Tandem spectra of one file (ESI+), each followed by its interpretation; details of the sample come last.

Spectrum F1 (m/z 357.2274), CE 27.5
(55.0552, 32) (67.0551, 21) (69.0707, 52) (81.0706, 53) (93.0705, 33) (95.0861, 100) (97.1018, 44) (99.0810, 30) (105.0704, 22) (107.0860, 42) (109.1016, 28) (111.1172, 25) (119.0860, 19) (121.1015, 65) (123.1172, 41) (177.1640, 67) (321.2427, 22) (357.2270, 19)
Ion formula C19H33O6+; adduct and structure open.
Peaks: 55.0552 C4H7+; 67.0551 C5H7+; 69.0707 C5H9+; 81.0706 C6H9+; 93.0705 C7H9+; 95.0861 C7H11+; 97.1018 C7H13+; 99.0810 C6H11O+; 105.0704 C8H9+; 107.0860 C8H11+; 109.1016 C8H13+; 111.1172 C8H15+; 119.0860 C9H11+; 121.1015 C9H13+; 123.1172 C9H15+; 177.1640 C13H21+; 357.2270 precursor

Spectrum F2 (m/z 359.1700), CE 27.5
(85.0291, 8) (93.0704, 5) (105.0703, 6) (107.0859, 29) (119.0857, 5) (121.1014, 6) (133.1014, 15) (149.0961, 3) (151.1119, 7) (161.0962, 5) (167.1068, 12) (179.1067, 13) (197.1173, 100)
Ion C17H27O8+, likely [M+H]+ of C17H26O8; structure open.
Peaks: 85.0291 C4H5O2+; 93.0704 C7H9+; 105.0703 C8H9+; 107.0859 C8H11+; 119.0857 C9H11+; 121.1014 C9H13+; 133.1014 C10H13+; 151.1119 C10H15O+; 161.0962 C11H13O+; 167.1068 C10H15O2+; 179.1067 C11H15O2+; 197.1173 C11H17O3+

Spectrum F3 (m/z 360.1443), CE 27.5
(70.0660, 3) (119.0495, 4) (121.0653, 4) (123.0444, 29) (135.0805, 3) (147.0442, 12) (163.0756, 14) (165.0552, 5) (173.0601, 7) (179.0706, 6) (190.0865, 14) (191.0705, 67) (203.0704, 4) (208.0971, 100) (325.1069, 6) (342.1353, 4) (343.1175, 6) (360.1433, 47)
Ion formula C19H22NO6+; adduct and structure open. Likely class: Flavonoids.
Peaks: 123.0444 C7H7O2+; 147.0442 C9H7O2+; 163.0756 C10H11O2+; 165.0552 C9H9O3+; 173.0601 C11H9O2+; 179.0706 C10H11O3+; 190.0865 C11H12NO2+; 191.0705 C11H11O3+; 208.0971 C11H14NO3+; 325.1069 C19H17O5+; 342.1353 C19H20NO5+; 343.1175 C19H19O6+; 360.1433 precursor

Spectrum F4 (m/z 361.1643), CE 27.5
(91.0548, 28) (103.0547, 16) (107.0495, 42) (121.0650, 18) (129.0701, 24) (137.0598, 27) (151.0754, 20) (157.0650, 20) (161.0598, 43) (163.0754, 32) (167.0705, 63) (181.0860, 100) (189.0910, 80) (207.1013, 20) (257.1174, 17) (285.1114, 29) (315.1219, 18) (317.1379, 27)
Ion formula C20H25O6+; adduct and structure open.
Peaks: 91.0548 C7H7+; 103.0547 C8H7+; 107.0495 C7H7O+; 121.0650 C8H9O+; 129.0701 C10H9+; 137.0598 C8H9O2+; 151.0754 C9H11O2+; 157.0650 C11H9O+; 161.0598 C10H9O2+; 163.0754 C10H11O2+; 167.0705 C9H11O3+; 181.0860 C10H13O3+; 189.0910 C12H13O2+; 207.1013 C12H15O3+; 257.1174 C16H17O3+; 317.1379 C18H21O5+

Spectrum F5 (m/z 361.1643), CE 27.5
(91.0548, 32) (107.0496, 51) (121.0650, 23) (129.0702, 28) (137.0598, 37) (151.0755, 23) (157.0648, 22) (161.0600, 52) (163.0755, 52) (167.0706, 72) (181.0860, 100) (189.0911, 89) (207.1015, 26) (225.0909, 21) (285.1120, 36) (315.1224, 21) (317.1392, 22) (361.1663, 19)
Ion formula C20H25O6+; adduct and structure open.
Peaks: 91.0548 C7H7+; 107.0496 C7H7O+; 121.0650 C8H9O+; 129.0702 C10H9+; 137.0598 C8H9O2+; 151.0755 C9H11O2+; 157.0648 C11H9O+; 161.0600 C10H9O2+; 163.0755 C10H11O2+; 167.0706 C9H11O3+; 181.0860 C10H13O3+; 189.0911 C12H13O2+; 207.1015 C12H15O3+; 225.0909 C15H13O2+; 285.1120 C17H17O4+; 315.1224 C18H19O5+; 317.1392 C18H21O5+; 361.1663 precursor

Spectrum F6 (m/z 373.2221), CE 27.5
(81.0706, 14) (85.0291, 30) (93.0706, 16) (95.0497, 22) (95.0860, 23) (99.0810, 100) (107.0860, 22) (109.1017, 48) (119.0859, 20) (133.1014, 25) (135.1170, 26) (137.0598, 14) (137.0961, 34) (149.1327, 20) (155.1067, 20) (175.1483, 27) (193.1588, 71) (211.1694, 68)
Ion C19H33O7+, likely [M+H]+ of C19H32O7; structure open.
Peaks: 81.0706 C6H9+; 85.0291 C4H5O2+; 93.0706 C7H9+; 95.0497 C6H7O+; 95.0860 C7H11+; 99.0810 C6H11O+; 107.0860 C8H11+; 109.1017 C8H13+; 119.0859 C9H11+; 133.1014 C10H13+; 135.1170 C10H15+; 137.0598 C8H9O2+; 137.0961 C9H13O+; 149.1327 C11H17+; 155.1067 C9H15O2+; 175.1483 C13H19+; 193.1588 C13H21O+; 211.1694 C13H23O2+

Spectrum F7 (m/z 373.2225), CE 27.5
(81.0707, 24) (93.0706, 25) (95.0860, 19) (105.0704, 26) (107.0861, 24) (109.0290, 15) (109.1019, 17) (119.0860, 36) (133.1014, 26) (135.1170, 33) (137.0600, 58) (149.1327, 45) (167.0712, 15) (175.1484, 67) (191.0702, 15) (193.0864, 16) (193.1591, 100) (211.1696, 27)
Ion C19H33O7+, likely [M+H]+ of C19H32O7; structure open.
Peaks: 81.0707 C6H9+; 93.0706 C7H9+; 95.0860 C7H11+; 105.0704 C8H9+; 107.0861 C8H11+; 109.0290 C6H5O2+; 109.1019 C8H13+; 119.0860 C9H11+; 133.1014 C10H13+; 135.1170 C10H15+; 137.0600 C8H9O2+; 149.1327 C11H17+; 167.0712 C9H11O3+; 175.1484 C13H19+; 191.0702 C11H11O3+; 193.0864 C11H13O3+; 193.1591 C13H21O+; 211.1696 C13H23O2+

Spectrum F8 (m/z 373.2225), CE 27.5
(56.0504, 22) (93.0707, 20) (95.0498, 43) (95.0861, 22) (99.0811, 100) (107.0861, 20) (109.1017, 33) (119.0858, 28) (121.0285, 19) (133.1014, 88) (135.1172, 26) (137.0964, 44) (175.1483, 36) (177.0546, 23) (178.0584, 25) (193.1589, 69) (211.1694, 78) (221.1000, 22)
Ion C19H33O7+, likely [M+H]+ of C19H32O7; structure open.
Peaks: 93.0707 C7H9+; 95.0498 C6H7O+; 95.0861 C7H11+; 99.0811 C6H11O+; 107.0861 C8H11+; 109.1017 C8H13+; 119.0858 C9H11+; 121.0285 C7H5O2+; 133.1014 C10H13+; 135.1172 C10H15+; 137.0964 C9H13O+; 175.1483 C13H19+; 177.0546 C10H9O3+; 193.1589 C13H21O+; 211.1694 C13H23O2+

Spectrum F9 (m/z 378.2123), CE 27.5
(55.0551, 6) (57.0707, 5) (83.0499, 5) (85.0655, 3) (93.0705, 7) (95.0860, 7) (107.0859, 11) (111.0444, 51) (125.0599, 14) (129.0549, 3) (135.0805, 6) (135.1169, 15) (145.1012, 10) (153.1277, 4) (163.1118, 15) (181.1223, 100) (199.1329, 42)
Ion C17H32NO8+, likely [M+NH4]+ of C17H28O8; structure open.
Peaks: 55.0551 C4H7+; 57.0707 C4H9+; 83.0499 C5H7O+; 93.0705 C7H9+; 95.0860 C7H11+; 107.0859 C8H11+; 111.0444 C6H7O2+; 125.0599 C7H9O2+; 135.0805 C9H11O+; 135.1169 C10H15+; 145.1012 C11H13+; 153.1277 C10H17O+; 163.1118 C11H15O+; 181.1223 C11H17O2+; 199.1329 C11H19O3+

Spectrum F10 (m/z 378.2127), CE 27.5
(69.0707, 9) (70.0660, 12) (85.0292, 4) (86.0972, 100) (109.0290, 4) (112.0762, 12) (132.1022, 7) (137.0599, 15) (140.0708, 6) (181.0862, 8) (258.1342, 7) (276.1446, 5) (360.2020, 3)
Ion formula C17H32NO8+; adduct and structure open.
Peaks: 69.0707 C5H9+; 70.0660 C4H8N+; 86.0972 C5H12N+; 112.0762 C6H10NO+; 132.1022 C6H14NO2+; 137.0599 C8H9O2+; 140.0708 C7H10NO2+; 181.0862 C10H13O3+; 258.1342 C12H20NO5+; 276.1446 C12H22NO6+

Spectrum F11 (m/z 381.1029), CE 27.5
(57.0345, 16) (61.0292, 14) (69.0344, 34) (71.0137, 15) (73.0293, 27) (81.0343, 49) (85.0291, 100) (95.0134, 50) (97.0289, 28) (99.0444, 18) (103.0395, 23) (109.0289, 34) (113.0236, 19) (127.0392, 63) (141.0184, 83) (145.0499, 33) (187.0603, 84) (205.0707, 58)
Ion formula C14H21O12+; adduct and structure open.
Peaks: 57.0345 C3H5O+; 61.0292 C2H5O2+; 69.0344 C4H5O+; 71.0137 C3H3O2+; 73.0293 C3H5O2+; 81.0343 C5H5O+; 85.0291 C4H5O2+; 95.0134 C5H3O2+; 97.0289 C5H5O2+; 99.0444 C5H7O2+; 103.0395 C4H7O3+; 109.0289 C6H5O2+; 113.0236 C5H5O3+; 127.0392 C6H7O3+; 141.0184 C6H5O4+; 145.0499 C6H9O4+; 187.0603 C8H11O5+; 205.0707 C8H13O6+

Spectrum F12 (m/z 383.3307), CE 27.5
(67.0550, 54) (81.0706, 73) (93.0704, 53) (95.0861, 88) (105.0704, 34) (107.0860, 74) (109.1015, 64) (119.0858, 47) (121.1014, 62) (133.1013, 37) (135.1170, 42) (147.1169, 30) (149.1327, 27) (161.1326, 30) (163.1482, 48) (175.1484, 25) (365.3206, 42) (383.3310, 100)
Ion formula C27H43O+; adduct and structure open.
Peaks: 67.0550 C5H7+; 81.0706 C6H9+; 93.0704 C7H9+; 95.0861 C7H11+; 105.0704 C8H9+; 107.0860 C8H11+; 109.1015 C8H13+; 119.0858 C9H11+; 121.1014 C9H13+; 133.1013 C10H13+; 135.1170 C10H15+; 147.1169 C11H15+; 149.1327 C11H17+; 161.1326 C12H17+; 163.1482 C12H19+; 175.1484 C13H19+; 365.3206 C27H41+; 383.3310 precursor

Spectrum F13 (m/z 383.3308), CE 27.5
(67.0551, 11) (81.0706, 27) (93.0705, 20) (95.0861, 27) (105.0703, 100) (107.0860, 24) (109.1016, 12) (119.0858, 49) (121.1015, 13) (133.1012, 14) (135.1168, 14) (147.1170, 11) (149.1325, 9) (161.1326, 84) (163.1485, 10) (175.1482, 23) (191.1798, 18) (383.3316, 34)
Ion formula C27H43O+; adduct and structure open. Likely class: Steroids and steroid derivatives.
Peaks: 67.0551 C5H7+; 81.0706 C6H9+; 93.0705 C7H9+; 95.0861 C7H11+; 105.0703 C8H9+; 107.0860 C8H11+; 109.1016 C8H13+; 119.0858 C9H11+; 121.1015 C9H13+; 133.1012 C10H13+; 135.1168 C10H15+; 147.1170 C11H15+; 149.1325 C11H17+; 161.1326 C12H17+; 163.1485 C12H19+; 175.1482 C13H19+; 191.1798 C14H23+; 383.3316 precursor

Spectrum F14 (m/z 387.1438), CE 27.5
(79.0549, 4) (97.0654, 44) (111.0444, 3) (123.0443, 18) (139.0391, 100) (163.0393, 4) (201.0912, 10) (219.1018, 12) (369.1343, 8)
Ion formula C21H23O7+; adduct and structure open.
Peaks: 97.0654 C6H9O+; 123.0443 C7H7O2+; 139.0391 C7H7O3+; 163.0393 C9H7O3+; 201.0912 C13H13O2+; 219.1018 C13H15O3+; 369.1343 C21H21O6+

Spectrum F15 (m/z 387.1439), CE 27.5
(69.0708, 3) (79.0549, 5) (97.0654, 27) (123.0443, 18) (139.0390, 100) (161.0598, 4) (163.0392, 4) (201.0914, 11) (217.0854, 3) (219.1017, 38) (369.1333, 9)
Ion C21H23O7+, likely [M+H]+ of C21H22O7; structure open.
Peaks: 79.0549 C6H7+; 97.0654 C6H9O+; 123.0443 C7H7O2+; 139.0390 C7H7O3+; 163.0392 C9H7O3+; 201.0914 C13H13O2+; 219.1017 C13H15O3+; 369.1333 C21H21O6+

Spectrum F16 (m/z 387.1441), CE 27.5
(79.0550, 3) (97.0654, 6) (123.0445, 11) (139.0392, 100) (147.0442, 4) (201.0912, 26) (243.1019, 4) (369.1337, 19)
Ion formula C21H23O7+; adduct and structure open.
Peaks: 97.0654 C6H9O+; 123.0445 C7H7O2+; 139.0392 C7H7O3+; 201.0912 C13H13O2+; 243.1019 C15H15O3+; 369.1337 C21H21O6+

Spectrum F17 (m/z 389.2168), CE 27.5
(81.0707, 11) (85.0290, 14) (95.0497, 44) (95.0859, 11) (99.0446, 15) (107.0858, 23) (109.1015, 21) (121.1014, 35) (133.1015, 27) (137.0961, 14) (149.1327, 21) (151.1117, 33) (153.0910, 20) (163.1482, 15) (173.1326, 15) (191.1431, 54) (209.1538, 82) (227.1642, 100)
Ion C19H33O8+, likely [M+H]+ of C19H32O8; structure open. Likely class: Fatty Acyls.
Peaks: 81.0707 C6H9+; 85.0290 C4H5O2+; 95.0497 C6H7O+; 95.0859 C7H11+; 99.0446 C5H7O2+; 107.0858 C8H11+; 109.1015 C8H13+; 121.1014 C9H13+; 133.1015 C10H13+; 137.0961 C9H13O+; 149.1327 C11H17+; 151.1117 C10H15O+; 153.0910 C9H13O2+; 163.1482 C12H19+; 173.1326 C13H17+; 191.1431 C13H19O+; 209.1538 C13H21O2+; 227.1642 C13H23O3+

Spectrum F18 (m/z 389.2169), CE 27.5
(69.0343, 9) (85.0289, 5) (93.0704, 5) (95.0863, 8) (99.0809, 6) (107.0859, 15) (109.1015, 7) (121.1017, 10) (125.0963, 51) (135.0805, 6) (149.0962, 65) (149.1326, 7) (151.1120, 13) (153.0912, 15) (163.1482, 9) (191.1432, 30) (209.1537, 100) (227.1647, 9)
Ion C19H33O8+, likely [M+H]+ of C19H32O8; structure open. Likely class: Fatty Acyls.
Peaks: 69.0343 C4H5O+; 85.0289 C4H5O2+; 93.0704 C7H9+; 95.0863 C7H11+; 99.0809 C6H11O+; 107.0859 C8H11+; 109.1015 C8H13+; 121.1017 C9H13+; 125.0963 C8H13O+; 135.0805 C9H11O+; 149.0962 C10H13O+; 149.1326 C11H17+; 151.1120 C10H15O+; 153.0912 C9H13O2+; 163.1482 C12H19+; 191.1432 C13H19O+; 209.1537 C13H21O2+; 227.1647 C13H23O3+

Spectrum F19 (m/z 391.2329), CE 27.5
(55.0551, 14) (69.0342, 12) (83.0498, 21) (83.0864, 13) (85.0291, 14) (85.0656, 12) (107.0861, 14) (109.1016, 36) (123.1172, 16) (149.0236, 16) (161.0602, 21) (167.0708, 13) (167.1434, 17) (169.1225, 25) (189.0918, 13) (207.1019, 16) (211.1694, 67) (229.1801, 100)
Ion formula C19H35O8+; adduct and structure open.
Peaks: 55.0551 C4H7+; 69.0342 C4H5O+; 83.0498 C5H7O+; 83.0864 C6H11+; 85.0291 C4H5O2+; 85.0656 C5H9O+; 107.0861 C8H11+; 109.1016 C8H13+; 123.1172 C9H15+; 149.0236 C8H5O3+; 161.0602 C10H9O2+; 167.0708 C9H11O3+; 167.1434 C11H19O+; 169.1225 C10H17O2+; 189.0918 C12H13O2+; 207.1019 C12H15O3+; 211.1694 C13H23O2+; 229.1801 C13H25O3+

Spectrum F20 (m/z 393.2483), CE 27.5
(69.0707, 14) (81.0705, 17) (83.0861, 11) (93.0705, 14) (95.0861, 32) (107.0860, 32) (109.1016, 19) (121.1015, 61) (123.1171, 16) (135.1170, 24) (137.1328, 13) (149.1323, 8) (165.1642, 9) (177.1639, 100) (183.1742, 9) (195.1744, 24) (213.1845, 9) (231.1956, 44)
Ion C19H37O8+, likely [M+H]+ of C19H36O8; structure open. Likely class: Prenol lipids.
Peaks: 69.0707 C5H9+; 81.0705 C6H9+; 83.0861 C6H11+; 93.0705 C7H9+; 95.0861 C7H11+; 107.0860 C8H11+; 109.1016 C8H13+; 121.1015 C9H13+; 123.1171 C9H15+; 135.1170 C10H15+; 137.1328 C10H17+; 149.1323 C11H17+; 165.1642 C12H21+; 177.1639 C13H21+; 183.1742 C12H23O+; 195.1744 C13H23O+; 213.1845 C13H25O2+; 231.1956 C13H27O3+

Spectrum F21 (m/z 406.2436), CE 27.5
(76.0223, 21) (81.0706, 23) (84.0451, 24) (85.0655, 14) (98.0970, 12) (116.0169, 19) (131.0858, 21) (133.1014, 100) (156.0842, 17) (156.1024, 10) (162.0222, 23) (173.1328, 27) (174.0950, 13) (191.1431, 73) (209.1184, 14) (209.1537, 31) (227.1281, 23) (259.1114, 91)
Ion formula C19H36NO8+; adduct and structure open.
Peaks: 81.0706 C6H9+; 85.0655 C5H9O+; 131.0858 C10H11+; 133.1014 C10H13+; 156.1024 C8H14NO2+; 173.1328 C13H17+; 191.1431 C13H19O+; 209.1184 C12H17O3+; 209.1537 C13H21O2+; 227.1281 C12H19O4+

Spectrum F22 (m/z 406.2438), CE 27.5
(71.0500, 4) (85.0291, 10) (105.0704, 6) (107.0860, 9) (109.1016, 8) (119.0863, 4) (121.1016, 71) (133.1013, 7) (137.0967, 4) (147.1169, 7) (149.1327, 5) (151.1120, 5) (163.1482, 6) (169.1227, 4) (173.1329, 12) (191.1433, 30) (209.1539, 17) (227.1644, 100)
Ion C19H36NO8+, likely [M+NH4]+ of C19H32O8; structure open.
Peaks: 71.0500 C4H7O+; 85.0291 C4H5O2+; 105.0704 C8H9+; 107.0860 C8H11+; 109.1016 C8H13+; 119.0863 C9H11+; 121.1016 C9H13+; 133.1013 C10H13+; 137.0967 C9H13O+; 147.1169 C11H15+; 149.1327 C11H17+; 151.1120 C10H15O+; 163.1482 C12H19+; 173.1329 C13H17+; 191.1433 C13H19O+; 209.1539 C13H21O2+; 227.1644 C13H23O3+

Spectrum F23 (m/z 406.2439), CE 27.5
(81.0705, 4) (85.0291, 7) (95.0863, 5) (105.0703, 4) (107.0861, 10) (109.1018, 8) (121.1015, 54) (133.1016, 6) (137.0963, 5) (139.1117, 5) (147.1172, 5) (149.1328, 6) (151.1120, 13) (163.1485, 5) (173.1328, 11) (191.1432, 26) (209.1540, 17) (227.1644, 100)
Ion C19H36NO8+, likely [M+NH4]+ of C19H32O8; structure open.
Peaks: 81.0705 C6H9+; 85.0291 C4H5O2+; 95.0863 C7H11+; 105.0703 C8H9+; 107.0861 C8H11+; 109.1018 C8H13+; 121.1015 C9H13+; 133.1016 C10H13+; 137.0963 C9H13O+; 139.1117 C9H15O+; 147.1172 C11H15+; 149.1328 C11H17+; 151.1120 C10H15O+; 163.1485 C12H19+; 173.1328 C13H17+; 191.1432 C13H19O+; 209.1540 C13H21O2+; 227.1644 C13H23O3+

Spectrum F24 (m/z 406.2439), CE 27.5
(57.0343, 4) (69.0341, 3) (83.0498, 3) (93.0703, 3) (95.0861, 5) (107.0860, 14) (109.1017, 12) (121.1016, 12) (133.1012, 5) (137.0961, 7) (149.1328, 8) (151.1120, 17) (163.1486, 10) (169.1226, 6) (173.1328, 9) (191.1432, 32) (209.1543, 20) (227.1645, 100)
Ion C19H36NO8+, likely [M+NH4]+ of C19H32O8; structure open.
Peaks: 95.0861 C7H11+; 107.0860 C8H11+; 109.1017 C8H13+; 121.1016 C9H13+; 133.1012 C10H13+; 137.0961 C9H13O+; 149.1328 C11H17+; 151.1120 C10H15O+; 163.1486 C12H19+; 169.1226 C10H17O2+; 173.1328 C13H17+; 191.1432 C13H19O+; 209.1543 C13H21O2+; 227.1645 C13H23O3+

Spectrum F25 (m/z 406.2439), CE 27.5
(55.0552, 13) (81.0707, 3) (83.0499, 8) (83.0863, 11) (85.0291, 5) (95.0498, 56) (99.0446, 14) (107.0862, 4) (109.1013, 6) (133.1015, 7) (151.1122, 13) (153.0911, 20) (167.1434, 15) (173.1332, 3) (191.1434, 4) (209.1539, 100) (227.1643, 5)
Ion C19H36NO8+, likely [M+NH4]+ of C19H32O8; structure open.
Peaks: 55.0552 C4H7+; 83.0499 C5H7O+; 83.0863 C6H11+; 85.0291 C4H5O2+; 95.0498 C6H7O+; 99.0446 C5H7O2+; 109.1013 C8H13+; 133.1015 C10H13+; 151.1122 C10H15O+; 153.0911 C9H13O2+; 167.1434 C11H19O+; 209.1539 C13H21O2+; 227.1643 C13H23O3+

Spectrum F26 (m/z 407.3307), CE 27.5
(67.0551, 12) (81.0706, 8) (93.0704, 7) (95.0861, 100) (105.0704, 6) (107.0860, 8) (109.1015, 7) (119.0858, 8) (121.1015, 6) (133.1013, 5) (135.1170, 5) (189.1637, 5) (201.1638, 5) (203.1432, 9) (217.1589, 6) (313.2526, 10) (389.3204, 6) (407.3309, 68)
Ion formula C29H43O+; adduct and structure open.
Peaks: 67.0551 C5H7+; 81.0706 C6H9+; 93.0704 C7H9+; 95.0861 C7H11+; 105.0704 C8H9+; 107.0860 C8H11+; 109.1015 C8H13+; 119.0858 C9H11+; 121.1015 C9H13+; 133.1013 C10H13+; 135.1170 C10H15+; 189.1637 C14H21+; 201.1638 C15H21+; 203.1432 C14H19O+; 217.1589 C15H21O+; 313.2526 C22H33O+; 389.3204 C29H41+; 407.3309 precursor

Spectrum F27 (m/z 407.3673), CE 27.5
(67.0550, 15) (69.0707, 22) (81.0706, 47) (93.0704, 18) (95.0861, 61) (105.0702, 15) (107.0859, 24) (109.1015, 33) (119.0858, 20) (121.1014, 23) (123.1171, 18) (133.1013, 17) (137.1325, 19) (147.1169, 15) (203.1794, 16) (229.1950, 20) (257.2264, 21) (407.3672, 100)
Ion formula C30H47+; adduct and structure open.
Peaks: 67.0550 C5H7+; 69.0707 C5H9+; 81.0706 C6H9+; 93.0704 C7H9+; 95.0861 C7H11+; 105.0702 C8H9+; 107.0859 C8H11+; 109.1015 C8H13+; 119.0858 C9H11+; 121.1014 C9H13+; 123.1171 C9H15+; 133.1013 C10H13+; 137.1325 C10H17+; 147.1169 C11H15+; 203.1794 C15H23+; 229.1950 C17H25+; 257.2264 C19H29+; 407.3672 precursor

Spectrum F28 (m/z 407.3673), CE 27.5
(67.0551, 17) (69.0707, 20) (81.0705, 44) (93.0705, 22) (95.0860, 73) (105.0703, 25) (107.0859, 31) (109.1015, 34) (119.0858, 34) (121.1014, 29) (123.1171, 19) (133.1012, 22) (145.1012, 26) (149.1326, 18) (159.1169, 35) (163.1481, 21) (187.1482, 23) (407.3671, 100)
Ion formula C30H47+; adduct and structure open.
Peaks: 67.0551 C5H7+; 69.0707 C5H9+; 81.0705 C6H9+; 93.0705 C7H9+; 95.0860 C7H11+; 105.0703 C8H9+; 107.0859 C8H11+; 109.1015 C8H13+; 119.0858 C9H11+; 121.1014 C9H13+; 123.1171 C9H15+; 133.1012 C10H13+; 145.1012 C11H13+; 149.1326 C11H17+; 159.1169 C12H15+; 163.1481 C12H19+; 187.1482 C14H19+; 407.3671 precursor

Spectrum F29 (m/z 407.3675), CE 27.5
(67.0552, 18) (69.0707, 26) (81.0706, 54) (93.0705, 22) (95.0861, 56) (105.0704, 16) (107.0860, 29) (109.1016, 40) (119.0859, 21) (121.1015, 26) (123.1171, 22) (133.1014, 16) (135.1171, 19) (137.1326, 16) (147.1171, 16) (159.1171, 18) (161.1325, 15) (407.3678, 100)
Ion formula C30H47+; adduct and structure open.
Peaks: 67.0552 C5H7+; 69.0707 C5H9+; 81.0706 C6H9+; 93.0705 C7H9+; 95.0861 C7H11+; 105.0704 C8H9+; 107.0860 C8H11+; 109.1016 C8H13+; 119.0859 C9H11+; 121.1015 C9H13+; 123.1171 C9H15+; 133.1014 C10H13+; 135.1171 C10H15+; 137.1326 C10H17+; 147.1171 C11H15+; 159.1171 C12H15+; 161.1325 C12H17+; 407.3678 precursor

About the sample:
Species named by the depositors: Camellia sinensis
Acquired on: Q Exactive
Project: Reference metabolome of Camellia sinensis, several tissues, redundant spectra removed
